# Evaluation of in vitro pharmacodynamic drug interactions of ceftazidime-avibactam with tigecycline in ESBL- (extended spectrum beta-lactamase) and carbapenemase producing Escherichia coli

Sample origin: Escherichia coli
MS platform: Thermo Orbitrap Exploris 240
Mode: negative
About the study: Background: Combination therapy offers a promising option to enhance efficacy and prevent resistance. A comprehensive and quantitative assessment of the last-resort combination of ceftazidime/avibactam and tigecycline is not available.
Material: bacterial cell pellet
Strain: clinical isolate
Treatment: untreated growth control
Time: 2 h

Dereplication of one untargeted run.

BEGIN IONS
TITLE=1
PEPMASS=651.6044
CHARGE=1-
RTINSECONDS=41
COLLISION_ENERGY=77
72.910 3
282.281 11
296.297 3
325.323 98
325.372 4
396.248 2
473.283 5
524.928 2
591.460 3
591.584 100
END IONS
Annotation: Fragment formulas: 591.584 C38H75N2O2-, 325.323 C20H41N2O-. Likely formula C38H76N2O2 ([M+CH3COO]-, ion C40H79N2O4-). Class: Fatty Acyls.
Possible structures for C38H76N2O2 [M+CH3COO]- (probability): CCCCCCCCCCCCCCCCCC(=O)NCCNC(=O)CCCCCCCCCCCCCCCCC (46%); CCCCCCCCCCCCCCCC(C)C(=O)NCCNC(=O)C(C)CCCCCCCCCCCCCCC (4%); none of these (50%)

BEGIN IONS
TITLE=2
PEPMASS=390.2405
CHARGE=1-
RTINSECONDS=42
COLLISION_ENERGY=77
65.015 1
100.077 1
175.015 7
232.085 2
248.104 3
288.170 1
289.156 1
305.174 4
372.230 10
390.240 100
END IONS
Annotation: Likely formula C21H33N3O4 ([M-H]-, ion C21H32N3O4-).
Possible structures for C21H33N3O4 [M-H]- (probability): CC(C)(C)C(=O)Nc1cc(NC(=O)C(C)(C)C)c(O)c(NC(=O)C(C)(C)C)c1 (in silico) (14%); CC(C)(C)NC(=O)c1cc(NC(=O)C(C)(C)C)c(O)c(NC(=O)C(C)(C)C)c1 (6%); CC(C)(C)NC(=O)c1cc(NC(=O)C(C)(C)C)cc(NC(=O)C(C)(C)C)c1O (3%); none of these (77%)

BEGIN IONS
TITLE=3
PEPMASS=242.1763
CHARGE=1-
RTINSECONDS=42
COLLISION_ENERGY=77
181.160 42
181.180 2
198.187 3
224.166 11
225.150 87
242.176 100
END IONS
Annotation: Likely formula C13H25NO3 ([M-H]-, ion C13H24NO3-). Class: Fatty Acyls.
Possible structures for C13H25NO3 [M-H]- (probability): 13-amino-13-oxotridecanoic acid, NC(=O)CCCCCCCCCCCC(=O)O (in silico) (17%); none of these (83%)

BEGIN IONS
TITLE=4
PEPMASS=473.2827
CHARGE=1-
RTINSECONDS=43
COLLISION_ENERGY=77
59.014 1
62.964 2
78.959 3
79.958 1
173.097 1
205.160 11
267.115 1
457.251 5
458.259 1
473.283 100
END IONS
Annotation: Peaks explained: 457.251 C27H38O4P-, 205.160 C14H21O-, 173.097 C12H13O-, 78.959 O3P-. Likely formula C28H43O4P ([M-H]-, ion C28H42O4P-).
Possible structures for C28H43O4P [M-H]- (probability): bis(2,4-ditert-butylphenyl) hydrogen phosphate, CC(C)(C)c1ccc(OP(=O)(O)Oc2ccc(C(C)(C)C)cc2C(C)(C)C)c(C(C)(C)C)c1 (46%); bis(3,5-ditert-butyl-4-hydroxyphenyl)phosphinic acid, CC(C)(C)c1cc(P(=O)(O)c2cc(C(C)(C)C)c(O)c(C(C)(C)C)c2)cc(C(C)(C)C)c1O (9%); CC(C)(C)CC(C)(C)c1ccc(OP(=O)(O)Oc2ccc(C(C)(C)CC(C)(C)C)cc2)cc1 (6%); bis(3,5-ditert-butylphenyl) hydrogen phosphate, CC(C)(C)c1cc(OP(=O)(O)Oc2cc(C(C)(C)C)cc(C(C)(C)C)c2)cc(C(C)(C)C)c1 (3%); none of these (36%)

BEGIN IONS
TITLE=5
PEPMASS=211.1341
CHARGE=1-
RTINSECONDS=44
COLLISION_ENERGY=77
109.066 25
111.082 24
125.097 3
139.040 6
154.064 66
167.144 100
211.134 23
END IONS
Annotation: Likely formula C12H20O3 ([M-H]-, ion C12H19O3-).
Possible structures for C12H20O3 [M-H]- (probability): 2-tert-butyl-5,5-dimethyl-4-oxohex-2-enoic acid, CC(C)(C)C(=O)C=C(C(=O)O)C(C)(C)C (6%); 3,3-bis(2-methylpropyl)oxolane-2,5-dione, CC(C)CC1(CC(C)C)CC(=O)OC1=O (6%); 3,5-ditert-butyl-5-hydroxyfuran-2-one, CC(C)(C)C1=CC(O)(C(C)(C)C)OC1=O (6%); 3,4-ditert-butyloxolane-2,5-dione, CC(C)(C)C1C(=O)OC(=O)C1C(C)(C)C (3%); none of these (79%)

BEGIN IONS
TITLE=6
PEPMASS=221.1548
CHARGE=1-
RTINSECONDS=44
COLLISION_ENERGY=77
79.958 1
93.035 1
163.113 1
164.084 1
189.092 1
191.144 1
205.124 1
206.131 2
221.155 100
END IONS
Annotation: Ion formula C14H21O2-; adduct and structure open. May be an in-source fragment.

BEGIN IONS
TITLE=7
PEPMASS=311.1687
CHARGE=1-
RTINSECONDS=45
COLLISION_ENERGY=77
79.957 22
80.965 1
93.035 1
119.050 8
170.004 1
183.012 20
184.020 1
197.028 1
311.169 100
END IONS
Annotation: Likely formula C17H28O3S ([M-H]-, ion C17H27O3S-).
Possible structures for C17H28O3S [M-H]- (probability): 4-undecan-3-ylbenzenesulfonic acid, CCCCCCCCC(CC)c1ccc(S(=O)(=O)O)cc1 (14%); 4-undecan-2-ylbenzenesulfonic acid, CCCCCCCCCC(C)c1ccc(S(=O)(=O)O)cc1 (8%); none of these (78%)

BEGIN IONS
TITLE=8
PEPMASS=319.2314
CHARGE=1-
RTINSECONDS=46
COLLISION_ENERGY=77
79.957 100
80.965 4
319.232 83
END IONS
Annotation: Likely formula C17H36O3S ([M-H]-, ion C17H35O3S-).
Possible structures for C17H36O3S [M-H]- (probability): heptadecane-1-sulfonic acid, CCCCCCCCCCCCCCCCCS(=O)(=O)O (10%); none of these (90%)

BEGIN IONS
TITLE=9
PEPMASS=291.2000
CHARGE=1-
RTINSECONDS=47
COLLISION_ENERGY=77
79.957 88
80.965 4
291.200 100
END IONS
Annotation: Likely formula C15H32O3S ([M-H]-, ion C15H31O3S-). Class: Organic sulfonic acids and derivatives.
Possible structures for C15H32O3S [M-H]- (probability): pentadecane-1-sulfonic acid, CCCCCCCCCCCCCCCS(=O)(=O)O (30%); pentadecane-4-sulfonic acid, CCCCCCCCCCCC(CCC)S(=O)(=O)O (3%); none of these (67%)

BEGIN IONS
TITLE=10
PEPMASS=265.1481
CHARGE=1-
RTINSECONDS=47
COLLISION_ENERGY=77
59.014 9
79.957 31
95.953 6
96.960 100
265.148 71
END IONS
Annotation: Assigned ions: 96.960 HO4S-, 59.014 C2H3O2-. [M-H]- of C12H26O4S: Dodecyl sulfate, CCCCCCCCCCCCOS(=O)(=O)O, or an isomer much like it.
Possible structures for C12H26O4S [M-H]- (probability): Dodecyl sulfate, CCCCCCCCCCCCOS(=O)(=O)O (91%); none of these (9%)

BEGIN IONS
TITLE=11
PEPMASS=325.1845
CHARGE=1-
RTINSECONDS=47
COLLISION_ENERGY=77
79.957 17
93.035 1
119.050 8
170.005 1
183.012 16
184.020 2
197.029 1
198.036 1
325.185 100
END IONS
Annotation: Fragments: 197.029 C9H9O3S-, 183.012 C8H7O3S-, 119.050 C8H7O-, 93.035 C6H5O-. Ion formula C18H29O3S-; adduct and structure open. Class: Benzene and substituted derivatives.

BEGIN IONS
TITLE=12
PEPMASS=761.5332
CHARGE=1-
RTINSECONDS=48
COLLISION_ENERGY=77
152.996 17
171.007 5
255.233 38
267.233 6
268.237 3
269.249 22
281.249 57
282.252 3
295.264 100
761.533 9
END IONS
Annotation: Peaks explained: 295.264 C19H35O2-, 281.249 C18H33O2-, 255.233 C16H31O2-. Fragments are those of a phosphatidylglycerol (or its isomer BMP). Mass fits PG 35:1, C41H79O10P, as [M-H]-.

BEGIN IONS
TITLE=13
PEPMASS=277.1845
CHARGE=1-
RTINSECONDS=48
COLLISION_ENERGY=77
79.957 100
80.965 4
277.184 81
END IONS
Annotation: Likely formula C14H30O3S ([M-H]-, ion C14H29O3S-). Class: Organic sulfonic acids and derivatives.
Possible structures for C14H30O3S [M-H]- (probability): tetradecane-1-sulfonic acid, CCCCCCCCCCCCCCS(=O)(=O)O (46%); tetradecane-6-sulfonic acid, CCCCCCCCC(CCCCC)S(=O)(=O)O (3%); tetradecane-5-sulfonic acid, CCCCCCCCCC(CCCC)S(=O)(=O)O (3%); none of these (48%)

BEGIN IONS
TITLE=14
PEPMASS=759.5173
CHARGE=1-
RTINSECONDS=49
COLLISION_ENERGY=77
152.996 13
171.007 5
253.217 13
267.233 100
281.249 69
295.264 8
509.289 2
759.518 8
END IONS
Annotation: [M-H]- of PG 17:1_18:1, C41H77O10P (rule-based lipid annotation).

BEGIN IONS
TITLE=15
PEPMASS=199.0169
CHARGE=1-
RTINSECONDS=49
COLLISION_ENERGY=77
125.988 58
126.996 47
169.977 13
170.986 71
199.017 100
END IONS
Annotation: Likely formula C9H9ClO3 ([M-H]-, ion C9H8ClO3-).

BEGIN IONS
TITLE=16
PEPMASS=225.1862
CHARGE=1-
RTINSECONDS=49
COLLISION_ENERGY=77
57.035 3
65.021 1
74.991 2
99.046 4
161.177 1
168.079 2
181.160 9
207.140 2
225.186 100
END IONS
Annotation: Likely formula C14H26O2 ([M-H]-, ion C14H25O2-).
Possible structures for C14H26O2 [M-H]- (probability): 2-ethyl-5,9-dimethyldec-8-enoic acid, CCC(CCC(C)CCC=C(C)C)C(=O)O (10%); CCCCCCCC(C)CC=C(C)C(=O)O (in silico) (3%); none of these (87%)

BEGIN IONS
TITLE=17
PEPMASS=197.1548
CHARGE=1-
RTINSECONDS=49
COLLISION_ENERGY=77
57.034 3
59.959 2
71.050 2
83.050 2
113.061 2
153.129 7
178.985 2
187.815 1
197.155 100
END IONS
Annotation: Ion formula C12H21O2-; adduct and structure open.

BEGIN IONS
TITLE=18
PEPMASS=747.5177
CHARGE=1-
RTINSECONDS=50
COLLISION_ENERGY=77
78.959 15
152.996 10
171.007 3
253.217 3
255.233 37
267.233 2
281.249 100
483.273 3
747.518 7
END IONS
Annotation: Fragment formulas: 281.249 C18H33O2-, 255.233 C16H31O2-. Level 3: PG 16:0_18:1 | C40H77O10P | [M-H]-. Double-bond positions are not determined.

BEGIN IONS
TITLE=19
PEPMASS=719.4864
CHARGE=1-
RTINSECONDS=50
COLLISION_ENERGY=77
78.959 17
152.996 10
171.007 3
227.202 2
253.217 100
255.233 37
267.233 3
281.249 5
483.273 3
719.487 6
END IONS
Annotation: [M-H]- of PG 16:0_16:1, C38H73O10P (rule-based lipid annotation). Double-bond positions are not determined.

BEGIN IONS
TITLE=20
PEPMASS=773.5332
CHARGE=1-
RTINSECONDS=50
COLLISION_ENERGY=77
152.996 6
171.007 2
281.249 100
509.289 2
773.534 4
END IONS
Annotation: PG 18:1_18:1, C42H79O10P, [M-H]-; phosphatidylglycerol (or its isomer BMP) by its class-specific fragments. Double-bond positions are not determined.
